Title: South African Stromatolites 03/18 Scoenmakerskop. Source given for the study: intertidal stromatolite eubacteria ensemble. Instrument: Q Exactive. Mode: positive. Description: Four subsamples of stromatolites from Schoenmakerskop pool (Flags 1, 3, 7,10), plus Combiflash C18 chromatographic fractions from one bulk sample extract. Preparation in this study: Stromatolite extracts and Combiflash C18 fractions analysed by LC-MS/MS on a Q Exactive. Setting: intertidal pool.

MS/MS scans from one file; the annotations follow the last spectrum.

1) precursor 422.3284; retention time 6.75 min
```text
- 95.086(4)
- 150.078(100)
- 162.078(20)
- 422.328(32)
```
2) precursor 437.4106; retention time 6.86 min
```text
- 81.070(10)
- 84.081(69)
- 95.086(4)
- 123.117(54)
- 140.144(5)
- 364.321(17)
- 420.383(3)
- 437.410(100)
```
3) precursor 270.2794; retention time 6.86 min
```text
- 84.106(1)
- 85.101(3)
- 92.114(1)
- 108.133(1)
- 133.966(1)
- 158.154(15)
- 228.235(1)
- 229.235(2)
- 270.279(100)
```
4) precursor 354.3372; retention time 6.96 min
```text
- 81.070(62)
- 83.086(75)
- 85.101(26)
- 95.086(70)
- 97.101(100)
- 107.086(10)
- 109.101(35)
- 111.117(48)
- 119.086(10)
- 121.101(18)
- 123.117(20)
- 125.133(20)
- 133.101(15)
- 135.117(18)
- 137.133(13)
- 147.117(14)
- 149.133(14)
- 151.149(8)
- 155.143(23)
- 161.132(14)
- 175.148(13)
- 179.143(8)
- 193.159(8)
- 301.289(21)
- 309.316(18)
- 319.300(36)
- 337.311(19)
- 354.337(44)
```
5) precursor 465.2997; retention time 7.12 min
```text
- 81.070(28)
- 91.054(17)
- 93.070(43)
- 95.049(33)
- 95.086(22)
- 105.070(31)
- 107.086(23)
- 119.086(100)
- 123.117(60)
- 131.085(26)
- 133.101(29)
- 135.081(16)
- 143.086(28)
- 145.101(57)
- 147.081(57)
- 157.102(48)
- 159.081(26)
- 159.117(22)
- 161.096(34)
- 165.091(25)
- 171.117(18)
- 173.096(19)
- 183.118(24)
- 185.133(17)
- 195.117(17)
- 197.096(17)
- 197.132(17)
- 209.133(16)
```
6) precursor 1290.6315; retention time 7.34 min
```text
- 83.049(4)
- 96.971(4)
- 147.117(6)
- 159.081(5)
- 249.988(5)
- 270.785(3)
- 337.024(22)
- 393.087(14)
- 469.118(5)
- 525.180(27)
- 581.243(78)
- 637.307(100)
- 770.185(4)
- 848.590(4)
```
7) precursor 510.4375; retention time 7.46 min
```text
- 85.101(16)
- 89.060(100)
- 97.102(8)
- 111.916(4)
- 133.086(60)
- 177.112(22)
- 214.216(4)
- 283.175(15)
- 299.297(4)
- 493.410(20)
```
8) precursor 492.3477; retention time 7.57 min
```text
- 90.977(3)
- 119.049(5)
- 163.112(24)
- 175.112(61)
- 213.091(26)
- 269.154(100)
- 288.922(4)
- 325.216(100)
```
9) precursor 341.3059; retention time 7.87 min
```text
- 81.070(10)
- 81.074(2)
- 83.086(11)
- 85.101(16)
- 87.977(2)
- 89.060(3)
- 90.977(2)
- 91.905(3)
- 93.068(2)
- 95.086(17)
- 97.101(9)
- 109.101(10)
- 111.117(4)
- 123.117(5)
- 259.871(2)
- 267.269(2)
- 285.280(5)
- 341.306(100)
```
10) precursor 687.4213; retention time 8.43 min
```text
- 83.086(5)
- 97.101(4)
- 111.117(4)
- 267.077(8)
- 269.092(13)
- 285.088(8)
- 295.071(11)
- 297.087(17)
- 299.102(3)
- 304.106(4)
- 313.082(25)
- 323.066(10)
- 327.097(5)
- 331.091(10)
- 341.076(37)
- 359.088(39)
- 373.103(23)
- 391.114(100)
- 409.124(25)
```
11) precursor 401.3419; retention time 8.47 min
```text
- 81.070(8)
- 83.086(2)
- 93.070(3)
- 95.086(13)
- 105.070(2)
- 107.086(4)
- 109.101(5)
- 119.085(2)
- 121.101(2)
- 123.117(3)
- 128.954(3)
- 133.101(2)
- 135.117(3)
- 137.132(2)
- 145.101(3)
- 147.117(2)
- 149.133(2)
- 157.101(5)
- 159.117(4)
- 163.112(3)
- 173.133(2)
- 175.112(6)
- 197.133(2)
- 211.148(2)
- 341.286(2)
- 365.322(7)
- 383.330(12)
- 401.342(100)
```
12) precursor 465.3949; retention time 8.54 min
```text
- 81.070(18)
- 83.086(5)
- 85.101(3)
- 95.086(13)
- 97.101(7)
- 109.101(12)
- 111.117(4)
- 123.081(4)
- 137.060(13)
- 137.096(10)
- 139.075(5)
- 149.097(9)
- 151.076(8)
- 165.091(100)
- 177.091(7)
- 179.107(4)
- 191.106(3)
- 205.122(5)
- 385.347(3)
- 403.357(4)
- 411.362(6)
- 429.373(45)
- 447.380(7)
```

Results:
1 (422.3284): The ion is C26H40N5+.
Candidates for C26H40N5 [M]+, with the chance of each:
agelasine D, C=C1CCC2C(C)(C)CCCC2(C)C1CCC(C)=CCn1c[n+](C)c2ncnc(N)c21, p=0.04
CC(=CCn1c[n+](C)c2ncnc(N)c21)CCC1(C)C(C)CCC2(C)C(C)C=CCC21, p=0.03
CC(=CCn1c[n+](C)c2c(N)ncnc21)CCC1(C)C(C)CCC2(C)C(C)=CCCC21, p=0.03
not listed, p=0.90
Peak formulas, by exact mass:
m/z 95.086 C7H11+
m/z 150.078 C6H8N5+
m/z 162.078 C7H8N5+
m/z 422.328 C26H40N5+ (precursor)
2 (437.4106): Likely formula C27H52N2O2 ([M+H]+, ion C27H53N2O2+).
Candidates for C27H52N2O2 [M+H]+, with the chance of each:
CCCCCCCCCCCCCCCCC(=O)C(=O)NC1CC(C)(C)NC(C)(C)C1 (in silico), p=0.13
CCCCCCC(O)CC=CCCCCCCCC(=O)NC1CC(C)(C)NC(C)(C)C1 (in silico), p=0.07
not listed, p=0.80
Peak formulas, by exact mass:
m/z 81.070 C6H9+
m/z 84.081 C5H10N+
m/z 95.086 C7H11+
m/z 123.117 C9H15+
m/z 140.144 C9H18N+
m/z 364.321 C23H42NO2+ loss of C4H11N
m/z 420.383 C27H50NO2+ loss of NH3
m/z 437.410 C27H53N2O2+ (precursor)
3 (270.2794): The ion is C17H36NO+.
Candidates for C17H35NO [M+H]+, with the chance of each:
Capsi-amide, CC(=O)NCCCCCCCCCCCCC(C)C, p=0.12
N-(propan-2-yl)tetradecanamide, CCCCCCCCCCCCCC(=O)NC(C)C, p=0.09
not listed, p=0.79
Peak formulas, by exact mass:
m/z 85.101 C6H13+
m/z 158.154 C9H20NO+
m/z 270.279 C17H36NO+ (precursor)
4 (354.3372): The ion is C22H44NO2+.
Peak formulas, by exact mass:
m/z 81.070 C6H9+
m/z 83.086 C6H11+
m/z 85.101 C6H13+
m/z 95.086 C7H11+
m/z 97.101 C7H13+
m/z 107.086 C8H11+
m/z 109.101 C8H13+
m/z 111.117 C8H15+
m/z 119.086 C9H11+
m/z 121.101 C9H13+
m/z 123.117 C9H15+
m/z 125.133 C9H17+
m/z 133.101 C10H13+
m/z 135.117 C10H15+
m/z 137.133 C10H17+
m/z 147.117 C11H15+
m/z 149.133 C11H17+
m/z 151.149 C11H19+
m/z 155.143 C10H19O+
m/z 161.132 C12H17+
m/z 175.148 C13H19+
m/z 179.143 C12H19O+
m/z 193.159 C13H21O+
m/z 301.289 C22H37+ loss of 2 H2O + NH3
m/z 309.316 C21H41O+ loss of CH3NO
m/z 319.300 C22H39O+ loss of H2O + NH3
m/z 337.311 C22H41O2+ loss of NH3
m/z 354.337 C22H44NO2+ (precursor)
5 (465.2997): Ion formula probably C30H41O4+.
Peak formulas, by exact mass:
m/z 81.070 C6H9+
m/z 91.054 C7H7+
m/z 93.070 C7H9+
m/z 95.049 C6H7O+
m/z 95.086 C7H11+
m/z 105.070 C8H9+
m/z 107.086 C8H11+
m/z 119.086 C9H11+
m/z 123.117 C9H15+
m/z 131.085 C10H11+
m/z 133.101 C10H13+
m/z 135.081 C9H11O+
m/z 143.086 C11H11+
m/z 145.101 C11H13+
m/z 147.081 C10H11O+
m/z 157.102 C12H13+
m/z 159.081 C11H11O+
m/z 159.117 C12H15+
m/z 161.096 C11H13O+
m/z 165.091 C10H13O2+
m/z 171.117 C13H15+
m/z 173.096 C12H13O+
m/z 183.118 C14H15+
m/z 185.133 C14H17+
m/z 195.117 C15H15+
m/z 197.096 C14H13O+
m/z 197.132 C15H17+
m/z 209.133 C16H17+
6 (1290.6315): Not annotated.
7 (510.4375): Likely formula C27H56O7 ([M+NH4]+, ion C27H60NO7+).
Candidates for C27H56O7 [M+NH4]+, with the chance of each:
CCCCCCCCCCCCCCCOCCOCCOCCOCCOCCOCCO, p=0.50
not listed, p=0.50
Peak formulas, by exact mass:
m/z 85.101 C6H13+
m/z 97.102 C7H13+
m/z 283.175 C12H27O7+
m/z 493.410 C27H57O7+ loss of NH3
8 (492.3477): The ion is C32H46NO3+.
Peak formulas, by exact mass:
m/z 119.049 C8H7O+
m/z 163.112 C11H15O+
m/z 175.112 C12H15O+
m/z 213.091 C14H13O2+
m/z 269.154 C18H21O2+
m/z 325.216 C22H29O2+
9 (341.3059): The ion is C21H41O3+.
Peak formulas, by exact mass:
m/z 81.070 C6H9+
m/z 83.086 C6H11+
m/z 85.101 C6H13+
m/z 95.086 C7H11+
m/z 97.101 C7H13+
m/z 109.101 C8H13+
m/z 111.117 C8H15+
m/z 123.117 C9H15+
m/z 267.269 C18H35O+ loss of C3H6O2
m/z 285.280 C18H37O2+ loss of C3H4O
m/z 341.306 C21H41O3+ (precursor)
10 (687.4213): Unassigned.
11 (401.3419): C27H44O2, seen as [M+H]+. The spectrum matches 7-Oxocholesterol, CC(C)CCCC(C)C1CCC2C3C(=O)C=C4CC(O)CCC4(C)C3CCC12C (MSI level 2). Alternative with the same formula: Calcidiol (C=C1CCC(O)CC1=CC=C1CCCC2(C)C1CCC2C(C)CCCC(C)(C)O).
Peak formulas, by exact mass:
m/z 81.070 C6H9+
m/z 83.086 C6H11+
m/z 93.070 C7H9+
m/z 95.086 C7H11+
m/z 105.070 C8H9+
m/z 107.086 C8H11+
m/z 109.101 C8H13+
m/z 119.085 C9H11+
m/z 121.101 C9H13+
m/z 123.117 C9H15+
m/z 133.101 C10H13+
m/z 135.117 C10H15+
m/z 145.101 C11H13+
m/z 147.117 C11H15+
m/z 149.133 C11H17+
m/z 157.101 C12H13+
m/z 159.117 C12H15+
m/z 163.112 C11H15O+
m/z 173.133 C13H17+
m/z 175.112 C12H15O+
m/z 197.133 C15H17+
m/z 211.148 C16H19+
m/z 365.322 C27H41+ loss of 2 H2O
m/z 383.330 C27H43O+ loss of H2O
m/z 401.342 C27H45O2+ (precursor)
12 (465.3949): Ion formula probably C29H53O4+.
Peak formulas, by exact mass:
m/z 81.070 C6H9+
m/z 83.086 C6H11+
m/z 95.086 C7H11+
m/z 97.101 C7H13+
m/z 109.101 C8H13+
m/z 137.060 C8H9O2+
m/z 137.096 C9H13O+
m/z 139.075 C8H11O2+
m/z 149.097 C10H13O+
m/z 151.076 C9H11O2+
m/z 165.091 C10H13O2+
m/z 177.091 C11H13O2+
m/z 179.107 C11H15O2+
m/z 205.122 C13H17O2+
m/z 411.362 C29H47O+ loss of 3 H2O
m/z 429.373 C29H49O2+ loss of 2 H2O
